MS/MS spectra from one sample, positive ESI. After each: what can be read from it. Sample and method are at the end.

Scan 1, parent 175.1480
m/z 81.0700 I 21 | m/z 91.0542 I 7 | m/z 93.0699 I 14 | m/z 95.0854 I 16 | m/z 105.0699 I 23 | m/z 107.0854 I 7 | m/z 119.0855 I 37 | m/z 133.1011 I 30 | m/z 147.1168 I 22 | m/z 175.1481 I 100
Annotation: Ion formula C13H19+; adduct and structure open. RT 5.8 min.
Candidates for C13H20O [M+H-H2O]+, with the chance of each: 2,5,5-trimethyl-1,3,6,7-tetrahydronaphthalen-2-ol, CC1(O)CC=C2C(=CCCC2(C)C)C1 0.12; CC1=CC2=CC(O)CC(C)(C)C2CC1 (in silico) 0.03; none of these 0.85
Fragment ions: 175.1481 = precursor; 147.1168 = C11H15+ (C2H4 lost); 133.1011 = C10H13+ (C3H6 lost); 119.0855 = C9H11+ (C4H8 lost); 107.0854 = C8H11+ (C5H8 lost); 105.0699 = C8H9+ (C5H10 lost); 95.0854 = C7H11+ (C6H8 lost); 93.0699 = C7H9+ (C6H10 lost); 91.0542 = C7H7+ (C6H12 lost); 81.0700 = C6H9+ (C7H10 lost)

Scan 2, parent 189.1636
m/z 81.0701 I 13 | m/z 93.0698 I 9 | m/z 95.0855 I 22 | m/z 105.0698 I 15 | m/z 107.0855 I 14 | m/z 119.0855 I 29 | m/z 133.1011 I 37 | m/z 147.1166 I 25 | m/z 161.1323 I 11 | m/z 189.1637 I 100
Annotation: Ion formula C14H21+; adduct and structure open. RT 5.8 min.
Fragment ions: 189.1637 = precursor; 161.1323 = C12H17+ (C2H4 lost); 147.1166 = C11H15+ (C3H6 lost); 133.1011 = C10H13+ (C4H8 lost); 119.0855 = C9H11+ (C5H10 lost); 107.0855 = C8H11+ (C6H10 lost); 105.0698 = C8H9+ (C6H12 lost); 95.0855 = C7H11+ (C7H10 lost); 93.0698 = C7H9+ (C7H12 lost); 81.0701 = C6H9+

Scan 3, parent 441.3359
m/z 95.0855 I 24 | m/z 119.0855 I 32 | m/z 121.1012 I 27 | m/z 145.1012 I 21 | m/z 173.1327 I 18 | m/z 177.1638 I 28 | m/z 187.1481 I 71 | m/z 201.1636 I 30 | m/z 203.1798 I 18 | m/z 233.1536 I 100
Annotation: Ion formula C29H45O3+; adduct and structure open. Likely class: Prenol lipids. RT 5.8 min.
Fragment ions: 233.1536 = C15H21O2+; 203.1798 = C15H23+; 201.1636 = C15H21+; 187.1481 = C14H19+; 177.1638 = C13H21+; 173.1327 = C13H17+; 145.1012 = C11H13+; 121.1012 = C9H13+; 119.0855 = C9H11+; 95.0855 = C7H11+

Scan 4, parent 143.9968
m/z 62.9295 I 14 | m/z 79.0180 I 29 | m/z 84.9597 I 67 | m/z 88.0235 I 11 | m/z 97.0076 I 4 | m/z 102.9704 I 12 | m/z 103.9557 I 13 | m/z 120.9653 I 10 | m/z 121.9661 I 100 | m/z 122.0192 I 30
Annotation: Unassigned. RT 5.8 min.

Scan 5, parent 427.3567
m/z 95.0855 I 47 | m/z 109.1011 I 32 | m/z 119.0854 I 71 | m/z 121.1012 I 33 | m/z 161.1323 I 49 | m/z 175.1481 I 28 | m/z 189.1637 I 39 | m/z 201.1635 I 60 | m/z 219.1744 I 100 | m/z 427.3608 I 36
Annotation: Ion formula C29H47O2+; adduct and structure open. Likely class: Prenol lipids. RT 5.9 min.
Fragment ions: 427.3608 = precursor; 219.1744 = C15H23O+; 201.1635 = C15H21+; 189.1637 = C14H21+; 175.1481 = C13H19+; 161.1323 = C12H17+; 121.1012 = C9H13+; 119.0854 = C9H11+; 109.1011 = C8H13+; 95.0855 = C7H11+

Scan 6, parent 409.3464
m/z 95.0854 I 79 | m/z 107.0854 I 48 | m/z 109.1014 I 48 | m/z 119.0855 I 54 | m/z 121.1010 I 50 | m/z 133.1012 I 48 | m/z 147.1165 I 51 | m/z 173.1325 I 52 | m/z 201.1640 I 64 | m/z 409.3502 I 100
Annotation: No confident match or formula. RT 5.9 min.

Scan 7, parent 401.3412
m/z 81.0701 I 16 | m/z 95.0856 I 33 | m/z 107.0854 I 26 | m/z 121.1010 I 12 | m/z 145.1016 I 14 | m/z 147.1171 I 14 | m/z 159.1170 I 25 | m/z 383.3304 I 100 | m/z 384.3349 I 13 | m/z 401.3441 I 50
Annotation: Ion formula C27H45O2+; adduct and structure open. Likely class: Steroids and steroid derivatives. RT 6.0 min.
Candidates for C27H44O2 [M+H]+, with the chance of each: Calcidiol, C=C1CCC(O)CC1=CC=C1CCCC2(C)C1CCC2C(C)CCCC(C)(C)O 0.20; CC(C)C(O)CCC(C)C1CCC2C3=C(CCC21C)C1(C)CCC(O)CC1=CC3 0.12; CC(CO)CCCC(C)C1(C)CCC2=C1CCC1C2CC=C2CC(O)CCC21C 0.09; 27alpha-Hydroxy-8-dehydrocholesterol, CC(CO)CCCC(C)C1CCC2C3=C(CCC21C)C1(C)CCC(O)CC1=CC3 0.07; CC(CCCC(C)(C)O)C1CCC2C3=CC=C4CCCC(O)C4(C)C3CCC21C 0.07; none of these 0.45
Fragment ions: 401.3441 = precursor; 383.3304 = C27H43O+ (H2O lost); 159.1170 = C12H15+; 147.1171 = C11H15+; 145.1016 = C11H13+; 121.1010 = C9H13+; 107.0854 = C8H11+; 95.0856 = C7H11+; 81.0701 = C6H9+

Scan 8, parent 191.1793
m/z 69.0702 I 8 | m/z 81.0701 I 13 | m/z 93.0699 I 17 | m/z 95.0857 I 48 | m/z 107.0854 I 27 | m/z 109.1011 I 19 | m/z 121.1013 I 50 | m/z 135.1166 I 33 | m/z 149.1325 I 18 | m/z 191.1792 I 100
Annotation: Ion formula C14H23+; adduct and structure open. RT 6.0 min.
Fragment ions: 191.1792 = precursor; 149.1325 = C11H17+ (C3H6 lost); 135.1166 = C10H15+ (C4H8 lost); 121.1013 = C9H13+ (C5H10 lost); 109.1011 = C8H13+ (C6H10 lost); 107.0854 = C8H11+ (C6H12 lost); 95.0857 = C7H11+ (C7H12 lost); 93.0699 = C7H9+ (C7H14 lost); 81.0701 = C6H9+; 69.0702 = C5H9+

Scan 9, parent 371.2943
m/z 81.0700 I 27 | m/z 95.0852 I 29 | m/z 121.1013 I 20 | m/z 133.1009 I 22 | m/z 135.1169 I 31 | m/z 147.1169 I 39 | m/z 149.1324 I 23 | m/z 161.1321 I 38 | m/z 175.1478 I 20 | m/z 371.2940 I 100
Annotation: Ion formula C25H39O2+; adduct and structure open. Likely class: Steroids and steroid derivatives. RT 6.1 min.
Fragment ions: 371.2940 = precursor; 175.1478 = C13H19+; 161.1321 = C12H17+; 149.1324 = C11H17+; 147.1169 = C11H15+; 135.1169 = C10H15+; 133.1009 = C10H13+; 121.1013 = C9H13+; 95.0852 = C7H11+; 81.0700 = C6H9+

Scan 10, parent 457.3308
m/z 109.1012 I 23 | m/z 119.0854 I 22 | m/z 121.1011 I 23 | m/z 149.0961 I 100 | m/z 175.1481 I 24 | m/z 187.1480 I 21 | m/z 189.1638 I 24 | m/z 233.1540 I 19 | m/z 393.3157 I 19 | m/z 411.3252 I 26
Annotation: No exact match. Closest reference: Betulonic acid, C=C(C)C1CCC2(C(=O)O)CCC3(C)C(CCC4C5(C)CCC(=O)C(C)(C)C5CCC43C)C12 ([M+H]+ 455.3520), shifted by +1.9793 (+O -CH2). So [M+H]+ of C29H44O4. The link is tentative. RT 6.1 min.
Fragment ions: 411.3252 = C28H43O2+ (CH2O2 lost); 393.3157 = C28H41O+ (CH2O2 + H2O lost); 233.1540 = C15H21O2+; 189.1638 = C14H21+; 187.1480 = C14H19+; 175.1481 = C13H19+; 149.0961 = C10H13O+; 121.1011 = C9H13+; 119.0854 = C9H11+; 109.1012 = C8H13+

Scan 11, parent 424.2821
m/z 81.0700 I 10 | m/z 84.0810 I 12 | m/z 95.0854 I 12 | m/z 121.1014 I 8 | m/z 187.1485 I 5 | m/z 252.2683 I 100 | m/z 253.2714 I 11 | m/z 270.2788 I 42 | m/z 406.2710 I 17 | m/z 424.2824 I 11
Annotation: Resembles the [M+H]+ spectrum of LPE O-16:1 (m/z 438.2979); the precursor differs by -CH2. So [M+H]+ of C20H42NO6P. The scaffold is a hypothesis. RT 6.1 min.
Fragment ions: 424.2824 = precursor; 406.2710 = C20H41NO5P+ (H2O lost); 270.2788 = C17H36NO+; 252.2683 = C17H34N+; 95.0854 = C7H11+; 84.0810 = C5H10N+; 81.0700 = C6H9+

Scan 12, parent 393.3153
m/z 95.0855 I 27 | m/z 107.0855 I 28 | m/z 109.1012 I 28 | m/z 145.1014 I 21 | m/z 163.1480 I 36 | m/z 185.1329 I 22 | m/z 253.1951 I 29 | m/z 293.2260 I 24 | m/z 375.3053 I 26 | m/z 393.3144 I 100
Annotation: Ion formula C28H41O+; adduct and structure open. RT 6.1 min.
Fragment ions: 393.3144 = precursor; 375.3053 = C28H39+ (H2O lost); 293.2260 = C22H29+; 253.1951 = C19H25+; 185.1329 = C14H17+; 163.1480 = C12H19+; 145.1014 = C11H13+; 109.1012 = C8H13+; 107.0855 = C8H11+; 95.0855 = C7H11+

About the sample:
Organism or sample type: Rattus norvegicus
Instrument: Q Exactive
Run details: method: C18 reverse phase, positive mode, Q Exactive; setting: site MI; material: cecum; extract: 50% MeOH
Study: CMI - SEED - Cecum Metabolomics
